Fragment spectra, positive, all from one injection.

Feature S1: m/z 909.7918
95.0880;1 97.1036;1 101.0887;5 109.1038;1 265.2543;2(C18H33O+) 577.5225;5(C37H69O4+) 599.5048;6 603.5383;4(C39H71O4+) 605.5541;12(C39H73O4+) 606.5573;1 625.5203;5(C39H70NaO4+) 627.5361;13(C39H72NaO4+) 628.5406;1 631.5697;4(C41H75O4+) 653.5522;4(C41H74NaO4+) 909.7936;100(precursor).
Best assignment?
Likely formula C57H106O6 ([M+Na]+, ion C57H106NaO6+). Estimated probability 0.93. RT = 28.7 min

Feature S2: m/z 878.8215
95.0860;20(C7H11+) 97.1016;10(C7H13+) 109.1017;14(C8H13+) 111.1173;6(C8H15+) 121.1016;4 123.1175;9(C9H15+) 135.1176;4(C10H15+) 137.1332;5(C10H17+) 239.2381;14(C16H31O+) 247.2435;4 265.2540;14(C18H33O+) 267.2696;7(C18H35O+) 293.2859;4 313.2749;4(C19H37O3+) 551.5065;22(C35H67O4+) 577.5220;82(C37H69O4+) 579.5377;73(C37H71O4+) 605.5533;100(C39H73O4+).
Identity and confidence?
[M+NH4]+ of TG 52:1, C55H104O6 (rule-based lipid annotation). Only the total of carbons and double bonds is known. RT = 28.7 min

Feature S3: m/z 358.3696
106.1169;10 133.0459;3 242.1963;2 266.2960;6 296.1308;3 298.2724;6 299.3294;4 322.1950;3 340.3602;100(C22H46NO+ loss of H2O).
Best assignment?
Ion formula C22H48NO2+; adduct and structure open. Estimated probability 0.97. RT = 28.7 min

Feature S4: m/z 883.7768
95.0881;1 239.2386;1(C16H31O+) 265.2544;1(C18H33O+) 551.5058;1 573.4895;1 577.5226;11(C37H69O4+) 578.5267;3 579.5383;9(C37H71O4+) 580.5422;2 599.5048;12(C37H68NaO4+) 600.5084;3 601.5204;8(C37H70NaO4+) 602.5237;2 605.5541;11(C39H73O4+) 606.5573;3 627.5362;11(C39H72NaO4+) 628.5394;3 883.7780;100(precursor).
Identity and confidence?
Likely formula C55H104O6 ([M+Na]+, ion C55H104NaO6+). Estimated probability 0.99. RT = 28.7 min

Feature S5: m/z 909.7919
95.0860;2(C7H11+) 97.1019;1(C7H13+) 101.0868;4 101.0935;1 109.1018;1(C8H13+) 265.2537;1(C18H33O+) 575.5063;1 577.5226;2(C37H69O4+) 597.4882;1(C37H66NaO4+) 599.5051;2 603.5388;8(C39H71O4+) 605.5539;11(C39H73O4+) 607.5695;1(C39H75O4+) 625.5207;9(C39H70NaO4+) 627.5354;12(C39H72NaO4+) 631.5701;2(C41H75O4+) 653.5529;3(C41H74NaO4+) 909.7929;100(precursor).
Annotation?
Likely formula C57H106O6 ([M+Na]+, ion C57H106NaO6+). Estimated probability 0.97. RT = 28.8 min

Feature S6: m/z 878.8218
95.0860;21(C7H11+) 97.1017;11(C7H13+) 109.1017;16(C8H13+) 111.1174;6(C8H15+) 121.1018;6(C9H13+) 123.1174;9(C9H15+) 135.1175;7(C10H15+) 137.1332;5(C10H17+) 239.2381;12(C16H31O+) 265.2540;15(C18H33O+) 267.2697;8(C18H35O+) 341.3067;5(C21H41O3+) 549.4894;5(C35H65O4+) 551.5066;5(C35H67O4+) 577.5220;100(C37H69O4+) 579.5376;85(C37H71O4+) 605.5533;93(C39H73O4+) 607.5690;10(C39H75O4+).
Annotation?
triacylglycerol; TG 52:1; C55H104O6; [M+NH4]+. RT = 28.8 min

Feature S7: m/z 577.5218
93.0703;6(C7H9+) 95.0860;66(C7H11+) 97.1017;33(C7H13+) 107.0860;7(C8H11+) 109.1018;44(C8H13+) 111.1174;14(C8H15+) 121.1020;20(C9H13+) 123.1175;23(C9H15+) 135.1176;23(C10H15+) 137.1332;10(C10H17+) 149.1332;9(C11H17+) 151.1490;5(C11H19+) 163.1491;4(C12H19+) 165.1650;6(C12H21+) 239.2383;16(C16H31O+) 247.2436;10(C18H31+) 265.2538;25(C18H33O+) 577.5215;100(precursor).
Which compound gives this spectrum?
Ion formula C37H69O4+; adduct and structure open. Estimated probability 1.00. RT = 28.9 min

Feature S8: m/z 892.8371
95.0859;34(C7H11+) 97.1017;19(C7H13+) 109.1017;22(C8H13+) 111.1175;11(C8H15+) 123.1174;14(C9H15+) 239.2389;12(C16H31O+) 265.2542;10(C18H33O+) 279.2704;10(C19H35O+) 341.3542;70 342.3576;27 565.5220;18(C36H69O4+) 577.5209;17(C37H69O4+) 579.5377;43(C37H71O4+) 591.5373;100(C38H71O4+) 593.5535;63(C38H73O4+) 605.5386;49 606.6041;32 619.5687;79(C40H75O4+).
Which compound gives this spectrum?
Lipid: TG 53:1 (C56H106O6, [M+NH4]+). RT = 28.9 min

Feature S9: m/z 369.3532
95.0863;7(C7H11+) 109.1020;9(C8H13+) 123.1178;5(C9H15+) 135.1179;13(C10H15+) 147.1180;15(C11H15+) 149.1336;8(C11H17+) 161.1338;17(C12H17+) 163.1494;5(C12H19+) 175.1495;9(C13H19+ loss of C14H26) 189.1653;6(C14H21+ loss of C13H24) 203.1810;6(C15H23+ loss of C12H22) 215.1810;7(C16H23+ loss of C11H22) 233.2282;5(C17H29+ loss of C10H16) 243.2127;7(C18H27+ loss of C9H18) 257.2285;6(C19H29+ loss of C8H16) 259.2440;7(C19H31+ loss of C8H14) 287.2756;5(C21H35+ loss of C6H10) 369.3542;100(precursor).
Annotation?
Ion formula C27H45+; adduct and structure open. Likely class: Steroids and steroid derivatives. Estimated probability 1.00. RT = 29.1 min

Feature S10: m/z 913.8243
95.0860;1(C7H11+) 97.1017;1(C7H13+) 109.1019;1(C8H13+) 123.1173;1 239.2383;1(C16H31O+) 267.2691;1(C18H35O+) 545.4568;1 551.5070;1(C35H67O4+) 573.4879;1(C35H66NaO4+) 579.5373;3 601.5200;3(C37H70NaO4+) 607.5692;18 629.5511;17(C39H74NaO4+) 635.6009;4(C41H79O4+) 657.5817;4(C41H78NaO4+) 663.6297;1 685.6147;1 913.8233;100(precursor).
Annotation?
Likely formula C57H110O6 ([M+Na]+, ion C57H110NaO6+). Estimated probability 0.98. RT = 29.6 min

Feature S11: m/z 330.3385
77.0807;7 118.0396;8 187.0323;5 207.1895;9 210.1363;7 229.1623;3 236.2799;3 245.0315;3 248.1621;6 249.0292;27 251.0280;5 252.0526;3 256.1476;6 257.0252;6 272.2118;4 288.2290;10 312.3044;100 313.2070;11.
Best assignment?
Ion formula C20H44NO2+; adduct and structure open. Estimated probability 0.91. RT = 33.9 min.
Chance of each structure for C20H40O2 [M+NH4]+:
  eicosanoate, CCCCCCCCCCCCCCCCCCCC(=O)O (0.30)
  ethyl stearate, CCCCCCCCCCCCCCCCCC(=O)OCC (0.06)
  Octadecyl acetate, CCCCCCCCCCCCCCCCCCOC(C)=O (0.03)
  something else (0.61)

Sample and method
Species: Homo sapiens
Instrument: LTQ Orbitrap Velos
Preparation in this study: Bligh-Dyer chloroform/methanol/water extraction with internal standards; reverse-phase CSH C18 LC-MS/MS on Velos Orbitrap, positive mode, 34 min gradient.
Material: cells
Treatment: viral protein NSP8 plasmid
Strain: HEK293T
Time: 48 h
Title: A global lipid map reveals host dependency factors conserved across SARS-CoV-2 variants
